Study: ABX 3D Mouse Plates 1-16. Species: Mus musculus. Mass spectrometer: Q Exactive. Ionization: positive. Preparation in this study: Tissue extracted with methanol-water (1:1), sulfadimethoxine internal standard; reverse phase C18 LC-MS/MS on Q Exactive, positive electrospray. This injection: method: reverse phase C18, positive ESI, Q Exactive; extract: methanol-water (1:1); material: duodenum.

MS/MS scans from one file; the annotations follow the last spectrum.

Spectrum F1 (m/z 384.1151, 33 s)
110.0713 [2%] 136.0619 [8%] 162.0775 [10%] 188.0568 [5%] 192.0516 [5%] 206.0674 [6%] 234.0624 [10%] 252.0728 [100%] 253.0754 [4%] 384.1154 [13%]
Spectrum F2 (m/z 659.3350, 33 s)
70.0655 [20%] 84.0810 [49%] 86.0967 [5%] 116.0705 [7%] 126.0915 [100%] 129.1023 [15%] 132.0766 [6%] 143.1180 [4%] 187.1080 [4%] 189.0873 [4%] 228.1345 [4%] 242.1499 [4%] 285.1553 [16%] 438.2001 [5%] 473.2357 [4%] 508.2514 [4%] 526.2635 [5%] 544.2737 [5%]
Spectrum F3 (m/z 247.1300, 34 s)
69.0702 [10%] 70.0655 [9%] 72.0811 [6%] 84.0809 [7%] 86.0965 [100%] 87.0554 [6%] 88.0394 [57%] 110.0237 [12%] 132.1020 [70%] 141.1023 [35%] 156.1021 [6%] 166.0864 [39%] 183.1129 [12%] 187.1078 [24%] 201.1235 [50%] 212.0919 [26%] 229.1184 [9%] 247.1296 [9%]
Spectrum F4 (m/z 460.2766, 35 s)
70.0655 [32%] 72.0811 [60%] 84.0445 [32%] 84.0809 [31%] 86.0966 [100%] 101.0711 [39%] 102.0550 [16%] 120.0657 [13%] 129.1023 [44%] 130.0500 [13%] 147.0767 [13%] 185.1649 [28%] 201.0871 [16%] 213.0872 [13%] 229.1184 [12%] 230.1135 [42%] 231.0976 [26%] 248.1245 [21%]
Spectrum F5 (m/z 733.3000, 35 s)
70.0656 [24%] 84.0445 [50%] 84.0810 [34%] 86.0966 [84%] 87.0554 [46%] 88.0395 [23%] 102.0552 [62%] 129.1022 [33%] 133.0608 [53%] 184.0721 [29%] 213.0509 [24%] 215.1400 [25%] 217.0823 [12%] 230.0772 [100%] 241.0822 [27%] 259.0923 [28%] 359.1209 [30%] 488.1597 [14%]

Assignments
F1 (384.1151): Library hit: S-N6-succinyladenosine; C14H17N5O8; [M+H]+; O=C(O)CC(Nc1ncnc2c1ncn2C1OC(CO)C(O)C1O)C(=O)O. (Nucleosides, nucleotides, and analogues / Purine nucleosides)
F2 (659.3350): C27H47N8O11+; most likely C27H46N8O11 as [M+H]+. No structure assigned.
F3 (247.1300): Level 2: aspartylleucine | C10H18N2O5 | [M+H]+ | CC(C)CC(NC(=O)C(N)CC(=O)O)C(=O)O No standard was run, so an isomer is possible. Class: Organic acids and derivatives > Carboxylic acids and derivatives.
F4 (460.2766): Ion formula C20H38N5O7+; adduct and structure open. Another ion of the same compound would help confirm this. Confidence 0.91.
F5 (733.3000): Fragments: 230.0772 C8H12N3O5+, 102.0552 C4H8NO2+, 86.0966 C5H12N+. C28H45N8O15+; most likely C28H44N8O15 as [M+H]+. No structure assigned. Class: Polypeptides. Confidence 0.92.
